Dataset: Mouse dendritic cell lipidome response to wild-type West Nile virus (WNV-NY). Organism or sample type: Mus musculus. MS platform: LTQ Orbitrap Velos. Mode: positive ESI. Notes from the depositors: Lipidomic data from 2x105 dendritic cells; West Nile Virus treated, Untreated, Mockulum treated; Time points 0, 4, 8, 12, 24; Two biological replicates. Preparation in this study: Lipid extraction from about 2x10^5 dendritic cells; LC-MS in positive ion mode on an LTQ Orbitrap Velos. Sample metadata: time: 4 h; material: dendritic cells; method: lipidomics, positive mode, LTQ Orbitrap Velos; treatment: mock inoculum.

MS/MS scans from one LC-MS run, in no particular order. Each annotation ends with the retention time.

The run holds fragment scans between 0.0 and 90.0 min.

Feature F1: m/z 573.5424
95.087 21 C7H11+
97.102 11 C7H13+
109.102 18 C8H13+
111.118 7 C8H15+
114.093 8 C6H12NO+
121.103 11 C9H13+
123.118 14 C9H15+
128.108 9 C7H14NO+
133.103 6 C10H13+
135.118 12 C10H15+
137.134 10 C10H17+
142.124 8 C8H16NO+
147.118 6 C11H15+
149.134 12 C11H17+
151.150 8 C11H19+
156.140 5 C9H18NO+
161.134 6 C12H17+
163.150 10 C12H19+
165.166 9 C12H21+
170.156 5 C10H20NO+
177.166 7 C13H21+
179.181 6 C13H23+
245.229 24 C18H29+
247.245 18 C18H31+
257.229 6 C19H29+
263.240 44 C18H31O+
265.256 29 C18H33O+
275.240 24 C19H31O+
280.267 29 C18H34NO+
282.282 100 C18H36NO+
292.267 91 C19H34NO+
294.282 52 C19H36NO+
309.294 21 C19H37N2O+
311.309 13 C19H39N2O+
556.515 47 C37H66NO2+
573.542 78 C37H69N2O2+ precursor
What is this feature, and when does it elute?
Likely formula C37H68N2O2 ([M+H]+, ion C37H69N2O2+). Class: Fatty Acyls. Elutes at 65.2 min.
Chance of each structure for C37H68N2O2 [M+H]+: CCCCCC=CCC=CCCCCCCCC(=O)NCNC(=O)CCCCCCCC=CCCCCCCCC (in silico) (0.21) | none of these (0.79)

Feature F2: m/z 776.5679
91.055 5 C7H7+
93.071 7 C7H9+
95.087 9 C7H11+
105.071 5 C8H9+
107.087 6 C8H11+
109.102 4 C8H13+
119.087 5 C9H11+
121.103 6 C9H13+
131.087 5 C10H11+
133.103 5 C10H13+
184.075 23 C5H15NO4P+
292.303 11 C20H38N+
387.294 100 C25H39O3+
390.281 18
Identity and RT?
Ion formula C45H79NO7P+; adduct and structure open. Class: Glycerophospholipids. Elutes at 63.9 min.

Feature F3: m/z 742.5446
95.087 13 C7H11+
109.102 8 C8H13+
121.102 5 C9H13+
123.118 5 C9H15+
135.118 5 C10H15+
184.075 100 C5H15NO4P+
265.256 4 C18H33O+
601.526 21 C39H69O4+
Annotation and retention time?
Ion formula C41H77NO8P+; adduct and structure open. Class: Glycerophospholipids. Elutes at 62.8 min.

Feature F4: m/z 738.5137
91.055 5 C7H7+
95.087 9 C7H11+
109.102 6 C8H13+
117.071 4 C9H9+
119.087 6 C9H11+
121.103 4 C9H13+
131.087 6 C10H11+
184.075 100 C5H15NO4P+
185.079 5
201.166 6 C15H21+
239.239 7 C16H31O+
313.277 51 C19H37O3+
328.267 6 C22H34NO+
597.494 71 C39H65O4+
Identity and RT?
Ion formula C41H73NO8P+; adduct and structure open. Class: Glycerophospholipids. Elutes at 60.6 min.

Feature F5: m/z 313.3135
93.071 3 C7H9+
95.087 14 C7H11+
97.066 7 C6H9O+
97.102 19 C7H13+
101.061 9 C5H9O2+
103.076 35 C5H11O2+
107.087 5 C8H11+
109.102 10 C8H13+
111.082 8 C7H11O+
111.118 6 C8H15+
115.077 6 C6H11O2+
117.092 16 C6H13O2+
121.103 10 C9H13+
123.118 5 C9H15+
125.097 10 C8H13O+
131.108 8 C7H15O2+
135.118 11 C10H15+
139.113 10 C9H15O+
145.124 5 C8H17O2+
149.134 10 C11H17+
153.129 8 C10H17O+
159.140 7 C9H19O2+
163.150 7 C12H19+
167.145 6 C11H19O+
173.156 8 C10H21O2+
177.166 6
181.160 3
187.171 8 C11H23O2+
201.187 9 C12H25O2+
205.197 3
215.203 10 C13H27O2+
229.218 8 C14H29O2+
243.234 8 C15H31O2+
257.250 5 C16H33O2+
293.287 3
313.313 100 C20H41O2+ precursor
Which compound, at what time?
Ion formula C20H41O2+; adduct and structure open. Class: Fatty Acyls. Elutes at 59.0 min.

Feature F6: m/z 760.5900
184.075 100 C5H15NO4P+
185.079 4
314.309 17 C19H40NO2+
What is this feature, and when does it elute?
Likely formula C42H82NO8P ([M+H]+, ion C42H83NO8P+). Class: Glycerophospholipids. Elutes at 63.4 min.

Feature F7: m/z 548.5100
95.086 6 C7H11+
97.102 8 C7H13+
109.102 5 C8H13+
111.118 4 C8H15+
121.102 5 C9H13+
149.134 5 C11H17+
247.245 10 C18H31+
252.271 5 C17H34N+
264.271 50 C18H34N+
265.256 9 C18H33O+
281.297 6
282.282 33 C18H36NO+
284.298 100 C18H38NO+
309.330 6
310.333 5
What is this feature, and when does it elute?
Cer 18:1;O2/17:2, C35H65NO3, [M+H]+; ceramide by its class-specific fragments. Elutes at 66.2 min.

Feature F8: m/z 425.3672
95.087 19 C7H11+
97.102 13 C7H13+
109.102 16 C8H13+
111.118 8 C8H15+
121.103 12 C9H13+
123.118 12 C9H15+
125.097 7 C8H13O+
129.092 5 C7H13O2+
135.118 14 C10H15+
137.134 7 C10H17+
139.113 10 C9H15O+
143.108 4 C8H15O2+
149.134 10 C11H17+
153.129 10 C10H17O+
157.124 5 C9H17O2+
163.150 8 C12H19+
167.145 8 C11H19O+
171.140 5 C10H19O2+
177.166 6 C13H21+
181.161 7 C12H21O+
191.182 5 C14H23+
195.176 7 C13H23O+
199.171 4 C12H23O2+
209.192 5 C14H25O+
223.208 5 C15H27O+
237.224 5 C16H29O+
289.292 15 C21H37+
307.303 26 C21H39O+
317.287 22
333.283 9
335.298 61 C22H39O2+
353.309 23 C22H41O3+
371.320 100 C22H43O4+
407.356 18 C26H47O3+
425.367 71 C26H49O4+ precursor
Which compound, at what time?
Ion formula C26H49O4+; adduct and structure open. Elutes at 57.9 min.

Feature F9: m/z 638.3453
526.265 4
581.326 22
582.301 100 C33H37FN7O2+
621.300 38
Annotation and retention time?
Level 4: C35H40FN9O2 | [M+H]+. Elutes at 60.0 min.
